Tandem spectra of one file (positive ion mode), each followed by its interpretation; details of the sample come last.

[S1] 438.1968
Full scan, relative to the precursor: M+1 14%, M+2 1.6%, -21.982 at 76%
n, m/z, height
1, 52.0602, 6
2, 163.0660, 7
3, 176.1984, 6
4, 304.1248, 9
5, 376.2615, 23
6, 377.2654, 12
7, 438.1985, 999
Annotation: No confident match or formula. It comes off at 9.5 min. CE 35.

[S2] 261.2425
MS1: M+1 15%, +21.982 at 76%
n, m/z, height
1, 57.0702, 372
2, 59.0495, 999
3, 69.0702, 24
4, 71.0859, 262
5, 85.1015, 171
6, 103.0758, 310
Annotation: C15H33O3+; most likely C15H32O3 as [M+H]+. No structure assigned. Likely class: Organooxygen compounds. Estimated probability 0.97. It comes off at 9.4 min. CE 35.
Possible structures for C15H32O3 [M+H]+ (probability): 1-[2-(2-methoxyethoxy)ethoxy]decane, CCCCCCCCCCOCCOCCOC, p=0.45 | none of these, p=0.55
Assigned peaks: 103.0758 C5H11O2+ (C10H22O lost) | 85.1015 C6H13+ (C9H20O3 lost) | 71.0859 C5H11+ (C10H22O3 lost) | 59.0495 C3H7O+ | 57.0702 C4H9+

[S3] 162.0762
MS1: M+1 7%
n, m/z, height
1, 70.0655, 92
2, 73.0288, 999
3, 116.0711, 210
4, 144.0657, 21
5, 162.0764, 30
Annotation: The ion is C6H12NO4+. Estimated probability 0.99. It comes off at 9.4 min. CE 35.
Assigned peaks: 162.0764 C6H12NO4+ (precursor) | 116.0711 C5H10NO2+ (CH2O2 lost) | 73.0288 C3H5O2+ (C3H7NO2 lost) | 70.0655 C4H8N+ (C2H4O4 lost)

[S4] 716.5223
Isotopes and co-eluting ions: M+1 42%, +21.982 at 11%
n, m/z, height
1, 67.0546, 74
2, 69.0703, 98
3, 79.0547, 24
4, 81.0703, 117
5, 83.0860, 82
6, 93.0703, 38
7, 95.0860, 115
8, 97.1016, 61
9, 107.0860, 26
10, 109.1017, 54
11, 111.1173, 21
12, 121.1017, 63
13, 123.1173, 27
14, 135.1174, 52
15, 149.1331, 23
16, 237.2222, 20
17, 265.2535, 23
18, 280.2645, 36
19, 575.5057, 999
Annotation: PE 34:2, C39H74NO8P, [M+H]+; phosphatidylethanolamine by its class-specific fragments. Sum composition; the individual chains are not resolved. It comes off at 9.5 min. CE 35.
Assigned peaks: 575.5057 C37H67O4+ (C2H8NO4P lost) | 135.1174 C10H15+ | 121.1017 C9H13+ | 109.1017 C8H13+ | 97.1016 C7H13+ | 95.0860 C7H11+ | 83.0860 C6H11+ | 81.0703 C6H9+ | 69.0703 C5H9+ | 67.0546 C5H7+

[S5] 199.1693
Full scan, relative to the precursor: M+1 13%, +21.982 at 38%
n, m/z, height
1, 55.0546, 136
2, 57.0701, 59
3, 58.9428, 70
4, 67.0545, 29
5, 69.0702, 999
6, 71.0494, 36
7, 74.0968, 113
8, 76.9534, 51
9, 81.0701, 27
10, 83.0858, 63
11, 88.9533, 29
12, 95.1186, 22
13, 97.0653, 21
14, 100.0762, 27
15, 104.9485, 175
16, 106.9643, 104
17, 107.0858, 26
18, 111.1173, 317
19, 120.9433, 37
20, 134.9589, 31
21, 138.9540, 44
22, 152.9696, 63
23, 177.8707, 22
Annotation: The ion is C12H23O2+. Estimated probability 1.00. It comes off at 9.4 min. CE 35.
Assigned peaks: 111.1173 C8H15+ (C4H8O2 lost) | 83.0858 C6H11+ (C6H12O2 lost) | 69.0702 C5H9+ (C7H14O2 lost) | 57.0701 C4H9+ (C8H14O2 lost) | 55.0546 C4H7+ (C8H16O2 lost)

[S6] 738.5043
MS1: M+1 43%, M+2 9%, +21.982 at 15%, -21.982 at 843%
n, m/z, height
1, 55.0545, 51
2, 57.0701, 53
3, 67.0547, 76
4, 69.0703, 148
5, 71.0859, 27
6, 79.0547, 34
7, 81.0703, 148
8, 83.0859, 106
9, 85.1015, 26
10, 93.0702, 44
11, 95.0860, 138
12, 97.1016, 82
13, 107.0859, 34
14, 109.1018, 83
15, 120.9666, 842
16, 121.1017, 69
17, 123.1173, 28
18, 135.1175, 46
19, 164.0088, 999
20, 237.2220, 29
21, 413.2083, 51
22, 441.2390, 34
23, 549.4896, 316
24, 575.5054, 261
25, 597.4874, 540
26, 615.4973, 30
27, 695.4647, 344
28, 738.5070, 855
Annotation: C39H74NNaO8P+; most likely C39H74NO8P as [M+Na]+. No structure assigned. Likely class: Glycerophospholipids. Estimated probability 0.93. It comes off at 9.5 min. CE 35.
Assigned peaks: 738.5070 C39H74NNaO8P+ (precursor) | 695.4647 C37H69NaO8P+ (C2H5N lost) | 597.4874 C37H66NaO4+ (C2H8NO4P lost) | 413.2083 C19H35NaO6P+ | 164.0088 C2H8NNaO4P+ | 135.1175 C10H15+ | 121.1017 C9H13+ | 109.1018 C8H13+ | 97.1016 C7H13+ | 95.0860 C7H11+ | 93.0702 C7H9+ | 83.0859 C6H11+ | 81.0703 C6H9+ | 69.0703 C5H9+ | 67.0547 C5H7+ | 57.0701 C4H9+ | 55.0545 C4H7+

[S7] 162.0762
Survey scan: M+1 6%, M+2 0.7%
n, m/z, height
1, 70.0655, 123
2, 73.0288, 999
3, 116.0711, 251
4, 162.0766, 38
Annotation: The ion is C6H12NO4+. Estimated probability 0.99. It comes off at 9.6 min. CE 35.
Assigned peaks: 162.0766 C6H12NO4+ (precursor) | 116.0711 C5H10NO2+ (CH2O2 lost) | 73.0288 C3H5O2+ (C3H7NO2 lost) | 70.0655 C4H8N+ (C2H4O4 lost)

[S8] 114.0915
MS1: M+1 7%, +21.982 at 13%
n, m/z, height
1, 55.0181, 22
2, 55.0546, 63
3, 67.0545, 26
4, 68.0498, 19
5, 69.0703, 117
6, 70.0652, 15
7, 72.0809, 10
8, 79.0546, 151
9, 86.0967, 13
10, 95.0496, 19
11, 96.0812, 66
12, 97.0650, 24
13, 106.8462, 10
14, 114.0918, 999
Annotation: The ion is C6H12NO+. Estimated probability 1.00. It comes off at 9.6 min. CE 35.
Assigned peaks: 114.0918 C6H12NO+ (precursor) | 97.0650 C6H9O+ (NH3 lost) | 96.0812 C6H10N+ (H2O lost) | 86.0967 C5H12N+ (CO lost) | 79.0546 C6H7+ (H2O + NH3 lost) | 72.0809 C4H10N+ (C2H2O lost) | 70.0652 C4H8N+ (C2H4O lost) | 69.0703 C5H9+ (CH3NO lost) | 68.0498 C4H6N+ (C2H6O lost) | 67.0545 C5H7+ (CH5NO lost) | 55.0546 C4H7+ (C2H5NO lost) | 55.0181 C3H3O+ (C3H9N lost)

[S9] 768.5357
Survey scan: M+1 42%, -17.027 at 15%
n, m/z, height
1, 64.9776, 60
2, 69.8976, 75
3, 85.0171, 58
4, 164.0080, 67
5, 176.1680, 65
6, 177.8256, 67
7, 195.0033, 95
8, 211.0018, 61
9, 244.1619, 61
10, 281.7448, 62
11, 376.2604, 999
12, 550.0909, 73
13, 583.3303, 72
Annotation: Not annotated. It comes off at 9.5 min. CE 35.

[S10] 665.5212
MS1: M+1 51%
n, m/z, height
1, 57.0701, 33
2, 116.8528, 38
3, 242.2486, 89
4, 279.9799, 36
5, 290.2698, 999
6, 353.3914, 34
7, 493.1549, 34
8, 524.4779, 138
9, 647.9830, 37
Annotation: Unassigned. It comes off at 9.5 min. CE 35.

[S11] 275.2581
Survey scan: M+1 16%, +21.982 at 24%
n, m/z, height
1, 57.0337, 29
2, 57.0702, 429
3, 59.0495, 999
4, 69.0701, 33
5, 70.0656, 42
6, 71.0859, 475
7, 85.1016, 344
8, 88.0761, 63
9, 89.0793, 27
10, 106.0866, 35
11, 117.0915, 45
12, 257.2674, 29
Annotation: C16H35O3+; most likely C16H34O3 as [M+H]+. No structure assigned. Estimated probability 0.98. It comes off at 9.5 min. CE 35.
Possible structures for C16H34O3 [M+H]+ (probability): 1-(1-decoxypropan-2-yloxy)propan-2-ol, CCCCCCCCCCOCC(C)OCC(C)O, p=0.11 | CC(C)CCCC(C)CCOCC(C)OCC(C)O (in silico), p=0.08 | none of these, p=0.81
Assigned peaks: 117.0915 C6H13O2+ (C10H22O lost) | 85.1016 C6H13+ (C10H22O3 lost) | 71.0859 C5H11+ | 59.0495 C3H7O+ | 57.0702 C4H9+

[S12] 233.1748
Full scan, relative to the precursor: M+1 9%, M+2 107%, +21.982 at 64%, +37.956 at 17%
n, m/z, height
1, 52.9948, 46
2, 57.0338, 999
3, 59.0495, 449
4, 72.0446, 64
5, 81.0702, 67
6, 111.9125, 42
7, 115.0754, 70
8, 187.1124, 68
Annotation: The ion is C12H25O4+. Estimated probability 0.98. It comes off at 9.4 min. CE 35.
Possible structures (probability): C=CCOCC(C)OCC(C)OCC(C)O as [M+H]+, p=0.05 | Tetrapropylene glycol, CC(O)COC(C)COC(C)COC(C)CO as [M+H-H2O]+, p=0.05 | none of these, p=0.90
Assigned peaks: 115.0754 C6H11O2+ (C6H14O2 lost) | 81.0702 C6H9+ (C6H16O4 lost) | 59.0495 C3H7O+ (C9H18O3 lost) | 57.0338 C3H5O+ (C9H20O3 lost)

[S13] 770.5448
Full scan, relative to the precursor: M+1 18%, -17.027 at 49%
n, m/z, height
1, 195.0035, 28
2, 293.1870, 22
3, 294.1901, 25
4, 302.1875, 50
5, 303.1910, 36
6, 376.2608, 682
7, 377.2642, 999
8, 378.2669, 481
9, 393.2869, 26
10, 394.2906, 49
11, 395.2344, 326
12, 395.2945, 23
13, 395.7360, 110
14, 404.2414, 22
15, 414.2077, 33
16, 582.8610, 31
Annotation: No confident match or formula. It comes off at 9.5 min. CE 35.

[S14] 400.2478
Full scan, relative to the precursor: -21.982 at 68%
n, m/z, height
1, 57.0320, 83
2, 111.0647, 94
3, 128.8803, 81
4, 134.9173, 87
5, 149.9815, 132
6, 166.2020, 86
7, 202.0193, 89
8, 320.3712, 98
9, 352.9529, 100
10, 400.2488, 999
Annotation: Unknown. It comes off at 9.6 min. CE 35.

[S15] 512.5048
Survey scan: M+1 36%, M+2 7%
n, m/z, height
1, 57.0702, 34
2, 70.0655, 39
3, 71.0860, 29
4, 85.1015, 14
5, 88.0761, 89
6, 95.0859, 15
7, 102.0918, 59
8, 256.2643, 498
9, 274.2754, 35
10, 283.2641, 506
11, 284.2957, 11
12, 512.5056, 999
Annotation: The ion is C32H66NO3+. Estimated probability 0.99. It comes off at 9.6 min. CE 35.
Assigned peaks: 512.5056 C32H66NO3+ (precursor) | 283.2641 C18H35O2+ | 274.2754 C16H36NO2+ | 256.2643 C16H34NO+ | 102.0918 C5H12NO+ | 88.0761 C4H10NO+ | 71.0860 C5H11+ | 70.0655 C4H8N+ | 57.0702 C4H9+

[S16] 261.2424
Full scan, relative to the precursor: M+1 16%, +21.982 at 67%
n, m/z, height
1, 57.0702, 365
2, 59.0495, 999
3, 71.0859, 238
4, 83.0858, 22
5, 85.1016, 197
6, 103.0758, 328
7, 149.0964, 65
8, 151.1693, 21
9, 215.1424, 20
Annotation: C15H33O3+; most likely C15H32O3 as [M+H]+. No structure assigned. Likely class: Organooxygen compounds. Estimated probability 0.96. It comes off at 9.5 min. CE 35.
Possible structures for C15H32O3 [M+H]+ (probability): 1-[2-(2-methoxyethoxy)ethoxy]decane, CCCCCCCCCCOCCOCCOC, p=0.45 | none of these, p=0.55
Assigned peaks: 103.0758 C5H11O2+ (C10H22O lost) | 85.1016 C6H13+ (C9H20O3 lost) | 71.0859 C5H11+ (C10H22O3 lost) | 59.0495 C3H7O+ | 57.0702 C4H9+

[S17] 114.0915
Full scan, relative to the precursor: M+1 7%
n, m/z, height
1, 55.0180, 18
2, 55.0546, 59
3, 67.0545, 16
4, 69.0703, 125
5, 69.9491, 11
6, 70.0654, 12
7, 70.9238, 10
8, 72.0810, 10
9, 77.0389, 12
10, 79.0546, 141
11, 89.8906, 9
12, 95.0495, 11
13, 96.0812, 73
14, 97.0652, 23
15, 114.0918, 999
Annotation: The ion is C6H12NO+. Estimated probability 1.00. It comes off at 9.5 min. CE 35.
Assigned peaks: 114.0918 C6H12NO+ (precursor) | 97.0652 C6H9O+ (NH3 lost) | 96.0812 C6H10N+ (H2O lost) | 79.0546 C6H7+ (H2O + NH3 lost) | 72.0810 C4H10N+ (C2H2O lost) | 70.0654 C4H8N+ (C2H4O lost) | 69.0703 C5H9+ (CH3NO lost) | 67.0545 C5H7+ (CH5NO lost) | 55.0546 C4H7+ (C2H5NO lost) | 55.0180 C3H3O+ (C3H9N lost)

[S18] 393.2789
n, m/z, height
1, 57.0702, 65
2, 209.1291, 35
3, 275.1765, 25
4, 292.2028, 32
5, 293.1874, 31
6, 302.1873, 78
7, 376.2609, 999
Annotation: Unassigned. It comes off at 9.5 min. CE 35.

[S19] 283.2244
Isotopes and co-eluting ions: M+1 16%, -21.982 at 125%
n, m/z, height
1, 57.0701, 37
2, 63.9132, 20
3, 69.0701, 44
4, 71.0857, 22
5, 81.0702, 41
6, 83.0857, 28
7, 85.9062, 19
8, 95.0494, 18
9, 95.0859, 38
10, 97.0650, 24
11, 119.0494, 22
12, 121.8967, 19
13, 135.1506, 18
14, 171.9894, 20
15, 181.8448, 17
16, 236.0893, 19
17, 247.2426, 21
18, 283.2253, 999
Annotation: C15H32NaO3+; most likely C15H32O3 as [M+Na]+. No structure assigned. Likely class: Organooxygen compounds. Another ion of the same compound would help confirm this. Estimated probability 0.90. It comes off at 9.6 min. CE 35.
Assigned peaks: 283.2253 C15H32NaO3+ (precursor) | 97.0650 C6H9O+ (C9H23NaO2 lost) | 95.0859 C7H11+ (C8H21NaO3 lost) | 83.0857 C6H11+ | 81.0702 C6H9+ | 71.0857 C5H11+ | 69.0701 C5H9+ | 57.0701 C4H9+

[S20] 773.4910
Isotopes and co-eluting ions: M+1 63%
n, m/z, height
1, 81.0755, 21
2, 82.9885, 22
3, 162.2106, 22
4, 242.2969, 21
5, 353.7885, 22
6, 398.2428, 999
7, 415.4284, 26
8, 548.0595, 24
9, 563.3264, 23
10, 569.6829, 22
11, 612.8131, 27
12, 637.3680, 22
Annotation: Unassigned. It comes off at 9.5 min. CE 35.

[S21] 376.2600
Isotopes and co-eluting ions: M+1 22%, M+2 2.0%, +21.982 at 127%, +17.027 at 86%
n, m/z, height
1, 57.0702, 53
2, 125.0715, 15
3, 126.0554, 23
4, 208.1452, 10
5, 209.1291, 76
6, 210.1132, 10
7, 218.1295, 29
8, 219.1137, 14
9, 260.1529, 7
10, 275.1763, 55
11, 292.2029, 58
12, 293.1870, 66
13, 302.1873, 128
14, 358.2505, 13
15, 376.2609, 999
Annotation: The ion is C21H34N3O3+. Likely class: Benzene and substituted derivatives. Estimated probability 0.94. It comes off at 9.5 min. CE 35.
Assigned peaks: 376.2609 C21H34N3O3+ (precursor) | 358.2505 C21H32N3O2+ (H2O lost) | 302.1873 C17H24N3O2+ (C4H10O lost) | 293.1870 C16H25N2O3+ (C5H9N lost) | 292.2029 C16H26N3O2+ (C5H8O lost) | 275.1763 C16H23N2O2+ (C5H11NO lost) | 219.1137 C12H15N2O2+ (C9H19NO lost) | 218.1295 C12H16N3O+ (C9H18O2 lost) | 210.1132 C11H16NO3+ (C10H18N2 lost) | 209.1291 C11H17N2O2+ (C10H17NO lost) | 208.1452 C11H18N3O+ (C10H16O2 lost) | 126.0554 C6H8NO2+ | 125.0715 C6H9N2O+ | 57.0702 C4H9+

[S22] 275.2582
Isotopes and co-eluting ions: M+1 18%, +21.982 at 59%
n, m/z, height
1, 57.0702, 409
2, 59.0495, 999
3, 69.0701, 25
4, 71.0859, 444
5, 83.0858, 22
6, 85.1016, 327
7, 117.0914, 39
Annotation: C16H35O3+; most likely C16H34O3 as [M+H]+. No structure assigned. Estimated probability 0.99. It comes off at 9.5 min. CE 35.
Possible structures for C16H34O3 [M+H]+ (probability): 1-(1-decoxypropan-2-yloxy)propan-2-ol, CCCCCCCCCCOCC(C)OCC(C)O, p=0.11 | CC(C)CCCC(C)CCOCC(C)OCC(C)O (in silico), p=0.08 | none of these, p=0.81
Assigned peaks: 85.1016 C6H13+ (C10H22O3 lost) | 71.0859 C5H11+ | 59.0495 C3H7O+ | 57.0702 C4H9+

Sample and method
Sample origin: Vibrio cholerae
Acquired on: Thermo Fusion Orbitrap
Material: bacterial cells
Method: rp pos
Strain: N16961 background
This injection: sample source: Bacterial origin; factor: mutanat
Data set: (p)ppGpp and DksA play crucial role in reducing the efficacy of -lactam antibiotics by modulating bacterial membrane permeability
